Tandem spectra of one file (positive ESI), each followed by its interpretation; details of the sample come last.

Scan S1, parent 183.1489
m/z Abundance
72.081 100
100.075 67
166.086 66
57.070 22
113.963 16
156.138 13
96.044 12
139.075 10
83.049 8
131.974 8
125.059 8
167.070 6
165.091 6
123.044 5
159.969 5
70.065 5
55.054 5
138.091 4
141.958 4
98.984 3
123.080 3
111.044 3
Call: Composition C10H19N2O+; not identified further. Retention 224 s.
Peaks: m/z 156.138 C9H18NO+ (HCN lost); m/z 138.091 C8H12NO+ (C2H7N lost); m/z 100.075 C5H10NO+ (C5H9N lost); m/z 96.044 C5H6NO+ (C5H13N lost); m/z 83.049 C5H7O+; m/z 72.081 C4H10N+; m/z 70.065 C4H8N+; m/z 57.070 C4H9+; m/z 55.054 C4H7+

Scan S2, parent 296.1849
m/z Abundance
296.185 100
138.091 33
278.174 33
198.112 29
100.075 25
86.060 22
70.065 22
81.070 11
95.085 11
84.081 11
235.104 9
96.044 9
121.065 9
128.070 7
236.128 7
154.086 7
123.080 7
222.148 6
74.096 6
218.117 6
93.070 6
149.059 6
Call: Composition C16H26NO4+; not identified further. Retention 225 s.
Peaks: m/z 296.185 C16H26NO4+ precursor; m/z 278.174 C16H24NO3+ (H2O lost); m/z 236.128 C13H18NO3+ (C3H8O lost); m/z 222.148 C13H20NO2+ (C3H6O2 lost); m/z 218.117 C13H16NO2+ (C3H10O2 lost); m/z 198.112 C10H16NO3+ (C6H10O lost); m/z 154.086 C8H12NO2+; m/z 149.059 C9H9O2+; m/z 138.091 C8H12NO+; m/z 128.070 C6H10NO2+; m/z 123.080 C8H11O+; m/z 121.065 C8H9O+; m/z 100.075 C5H10NO+; m/z 96.044 C5H6NO+; m/z 95.085 C7H11+; m/z 93.070 C7H9+; m/z 86.060 C4H8NO+; m/z 84.081 C5H10N+; m/z 81.070 C6H9+; m/z 74.096 C4H12N+; m/z 70.065 C4H8N+

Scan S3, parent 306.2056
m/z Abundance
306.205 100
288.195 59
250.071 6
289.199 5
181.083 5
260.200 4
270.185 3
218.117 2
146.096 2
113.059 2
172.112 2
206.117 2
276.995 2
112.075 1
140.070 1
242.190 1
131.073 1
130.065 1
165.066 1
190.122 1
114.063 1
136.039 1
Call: Composition C18H28NO3+; not identified further. Retention 227 s.
Peaks: m/z 306.205 C18H28NO3+ precursor; m/z 288.195 C18H26NO2+ (H2O lost); m/z 270.185 C18H24NO+ (2 H2O lost); m/z 260.200 C17H26NO+ (CH2O2 lost)

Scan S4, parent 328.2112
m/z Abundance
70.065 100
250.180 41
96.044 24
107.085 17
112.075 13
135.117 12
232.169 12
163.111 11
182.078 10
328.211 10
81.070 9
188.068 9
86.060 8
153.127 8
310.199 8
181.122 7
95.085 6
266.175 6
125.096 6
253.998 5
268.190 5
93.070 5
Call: Composition C17H30NO5+; not identified further. Retention 230 s.
Peaks: m/z 328.211 C17H30NO5+ precursor; m/z 268.190 C15H26NO3+ (C2H4O2 lost); m/z 266.175 C15H24NO3+ (C2H6O2 lost); m/z 250.180 C15H24NO2+ (C2H6O3 lost); m/z 232.169 C15H22NO+ (C2H8O4 lost); m/z 181.122 C11H17O2+; m/z 163.111 C11H15O+; m/z 153.127 C10H17O+; m/z 135.117 C10H15+; m/z 125.096 C8H13O+; m/z 112.075 C6H10NO+; m/z 107.085 C8H11+; m/z 96.044 C5H6NO+; m/z 95.085 C7H11+; m/z 93.070 C7H9+; m/z 86.060 C4H8NO+; m/z 81.070 C6H9+; m/z 70.065 C4H8N+

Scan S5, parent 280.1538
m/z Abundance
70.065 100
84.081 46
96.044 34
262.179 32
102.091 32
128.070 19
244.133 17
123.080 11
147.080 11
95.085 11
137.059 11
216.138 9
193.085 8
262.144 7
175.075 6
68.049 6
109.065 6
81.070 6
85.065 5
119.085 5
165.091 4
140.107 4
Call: Composition C15H22NO4+; not identified further. Retention 230 s.
Peaks: m/z 262.144 C15H20NO3+ (H2O lost); m/z 244.133 C15H18NO2+ (2 H2O lost); m/z 216.138 C14H18NO+ (CH2O2 + H2O lost); m/z 193.085 C11H13O3+ (C4H9NO lost); m/z 175.075 C11H11O2+; m/z 165.091 C10H13O2+; m/z 147.080 C10H11O+; m/z 137.059 C8H9O2+; m/z 128.070 C6H10NO2+; m/z 123.080 C8H11O+; m/z 119.085 C9H11+; m/z 109.065 C7H9O+; m/z 102.091 C5H12NO+; m/z 96.044 C5H6NO+; m/z 95.085 C7H11+; m/z 85.065 C5H9O+; m/z 84.081 C5H10N+; m/z 81.070 C6H9+; m/z 70.065 C4H8N+; m/z 68.049 C4H6N+

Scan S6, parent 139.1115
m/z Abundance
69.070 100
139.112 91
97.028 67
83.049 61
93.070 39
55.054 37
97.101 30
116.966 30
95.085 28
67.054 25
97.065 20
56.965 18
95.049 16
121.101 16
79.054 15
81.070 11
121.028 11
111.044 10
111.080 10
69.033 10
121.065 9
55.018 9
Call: Composition C9H15O+; not identified further. Retention 231 s.
Peaks: m/z 139.112 C9H15O+ precursor; m/z 121.101 C9H13+ (H2O lost); m/z 111.080 C7H11O+ (C2H4 lost); m/z 97.101 C7H13+ (C2H2O lost); m/z 97.065 C6H9O+ (C3H6 lost); m/z 95.085 C7H11+ (C2H4O lost); m/z 95.049 C6H7O+ (C3H8 lost); m/z 93.070 C7H9+ (C2H6O lost); m/z 83.049 C5H7O+ (C4H8 lost); m/z 81.070 C6H9+ (C3H6O lost); m/z 79.054 C6H7+ (C3H8O lost); m/z 69.070 C5H9+ (C4H6O lost); m/z 69.033 C4H5O+ (C5H10 lost); m/z 67.054 C5H7+ (C4H8O lost); m/z 55.054 C4H7+ (C5H8O lost); m/z 55.018 C3H3O+ (C6H12 lost)

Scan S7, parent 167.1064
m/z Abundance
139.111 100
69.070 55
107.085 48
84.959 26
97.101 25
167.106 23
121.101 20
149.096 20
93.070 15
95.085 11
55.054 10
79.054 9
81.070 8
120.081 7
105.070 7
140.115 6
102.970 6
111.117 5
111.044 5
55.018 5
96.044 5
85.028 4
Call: Composition C10H15O2+; not identified further. Retention 231 s.
Peaks: m/z 167.106 C10H15O2+ precursor; m/z 149.096 C10H13O+ (H2O lost); m/z 139.111 C9H15O+ (CO lost); m/z 121.101 C9H13+ (CH2O2 lost); m/z 111.117 C8H15+ (C2O2 lost); m/z 111.044 C6H7O2+ (C4H8 lost); m/z 107.085 C8H11+ (C2H4O2 lost); m/z 105.070 C8H9+ (C2H6O2 lost); m/z 97.101 C7H13+ (C3H2O2 lost); m/z 95.085 C7H11+ (C3H4O2 lost); m/z 93.070 C7H9+ (C3H6O2 lost); m/z 85.028 C4H5O2+ (C6H10 lost); m/z 81.070 C6H9+ (C4H6O2 lost); m/z 79.054 C6H7+ (C4H8O2 lost); m/z 69.070 C5H9+ (C5H6O2 lost); m/z 55.054 C4H7+; m/z 55.018 C3H3O+

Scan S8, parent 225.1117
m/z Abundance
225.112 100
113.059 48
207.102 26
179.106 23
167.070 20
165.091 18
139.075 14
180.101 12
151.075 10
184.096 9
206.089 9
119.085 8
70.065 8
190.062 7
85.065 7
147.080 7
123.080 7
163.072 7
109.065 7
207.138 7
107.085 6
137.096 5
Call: Formula only (level 4): C12H16O4, [M+H]+. Retention 231 s.
Peaks: m/z 225.112 C12H17O4+ precursor; m/z 207.102 C12H15O3+ (H2O lost); m/z 179.106 C11H15O2+ (CH2O2 lost); m/z 167.070 C9H11O3+ (C3H6O lost); m/z 165.091 C10H13O2+ (C2H4O2 lost); m/z 151.075 C9H11O2+ (C3H6O2 lost); m/z 147.080 C10H11O+ (C2H6O3 lost); m/z 139.075 C8H11O2+ (C4H6O2 lost); m/z 137.096 C9H13O+ (C3H4O3 lost); m/z 123.080 C8H11O+; m/z 119.085 C9H11+; m/z 113.059 C6H9O2+; m/z 109.065 C7H9O+; m/z 107.085 C8H11+; m/z 85.065 C5H9O+

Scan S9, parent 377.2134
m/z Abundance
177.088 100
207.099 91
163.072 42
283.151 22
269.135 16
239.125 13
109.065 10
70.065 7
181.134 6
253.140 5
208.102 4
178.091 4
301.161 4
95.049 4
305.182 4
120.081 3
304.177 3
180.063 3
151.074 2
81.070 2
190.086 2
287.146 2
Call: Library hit: COCN(CO)c1nc(N(COC)COC)nc(N(COC)COC)n1; C14H28N6O6; [M+H]+. Regioisomers cannot be ruled out by MS2. Retention 231 s.
Peaks: m/z 301.161 C11H21N6O4+ (C3H8O2 lost); m/z 287.146 C10H19N6O4+ (C4H10O2 lost); m/z 283.151 C11H19N6O3+ (C3H10O3 lost); m/z 207.099 C8H11N6O+; m/z 177.088 C7H9N6+; m/z 163.072 C6H7N6+; m/z 109.065 C7H9O+; m/z 95.049 C6H7O+; m/z 81.070 C6H9+

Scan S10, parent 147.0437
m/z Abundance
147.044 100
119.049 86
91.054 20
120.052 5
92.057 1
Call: Composition C9H7O2+; not identified further. Retention 231 s.
Peaks: m/z 147.044 C9H7O2+ precursor; m/z 119.049 C8H7O+ (CO lost); m/z 91.054 C7H7+ (C2O2 lost)

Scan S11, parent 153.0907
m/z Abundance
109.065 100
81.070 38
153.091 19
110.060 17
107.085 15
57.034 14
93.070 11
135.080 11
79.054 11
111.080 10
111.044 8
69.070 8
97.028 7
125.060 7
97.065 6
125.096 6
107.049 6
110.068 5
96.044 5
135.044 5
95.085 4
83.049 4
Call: Composition C9H13O2+; not identified further. Possibly formed in the source. Retention 232 s.
Peaks: m/z 153.091 C9H13O2+ precursor; m/z 135.080 C9H11O+ (H2O lost); m/z 125.096 C8H13O+ (CO lost); m/z 125.060 C7H9O2+ (C2H4 lost); m/z 111.080 C7H11O+ (C2H2O lost); m/z 111.044 C6H7O2+ (C3H6 lost); m/z 109.065 C7H9O+ (C2H4O lost); m/z 107.085 C8H11+ (CH2O2 lost); m/z 107.049 C7H7O+ (C2H6O lost); m/z 97.065 C6H9O+ (C3H4O lost); m/z 97.028 C5H5O2+ (C4H8 lost); m/z 95.085 C7H11+ (C2H2O2 lost); m/z 93.070 C7H9+ (C2H4O2 lost); m/z 83.049 C5H7O+ (C4H6O lost); m/z 81.070 C6H9+ (C3H4O2 lost); m/z 79.054 C6H7+ (C3H6O2 lost); m/z 69.070 C5H9+ (C4H4O2 lost); m/z 57.034 C3H5O+ (C6H8O lost)

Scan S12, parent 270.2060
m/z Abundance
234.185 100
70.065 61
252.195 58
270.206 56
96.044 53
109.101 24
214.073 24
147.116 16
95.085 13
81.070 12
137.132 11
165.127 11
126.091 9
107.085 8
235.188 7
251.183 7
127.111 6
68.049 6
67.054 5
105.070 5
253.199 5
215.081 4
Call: Likely formula C15H27NO3 ([M+H]+, ion C15H28NO3+). Retention 234 s.
Peaks: m/z 270.206 C15H28NO3+ precursor; m/z 252.195 C15H26NO2+ (H2O lost); m/z 234.185 C15H24NO+ (2 H2O lost); m/z 165.127 C11H17O+; m/z 147.116 C11H15+; m/z 137.132 C10H17+; m/z 127.111 C8H15O+; m/z 126.091 C7H12NO+; m/z 109.101 C8H13+; m/z 107.085 C8H11+; m/z 105.070 C8H9+; m/z 96.044 C5H6NO+; m/z 95.085 C7H11+; m/z 81.070 C6H9+; m/z 70.065 C4H8N+; m/z 68.049 C4H6N+; m/z 67.054 C5H7+

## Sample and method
Source given for the study: Alternaria
Instrument: Q Exactive
Preparation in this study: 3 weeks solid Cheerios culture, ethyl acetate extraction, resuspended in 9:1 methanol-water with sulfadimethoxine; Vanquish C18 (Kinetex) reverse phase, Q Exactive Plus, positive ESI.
Material: fungal culture extract
Time: 3 weeks
Extract: ethyl acetate
Method: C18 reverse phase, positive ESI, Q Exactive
Title: Chemical and Genetic Fungal Diversity
Accession: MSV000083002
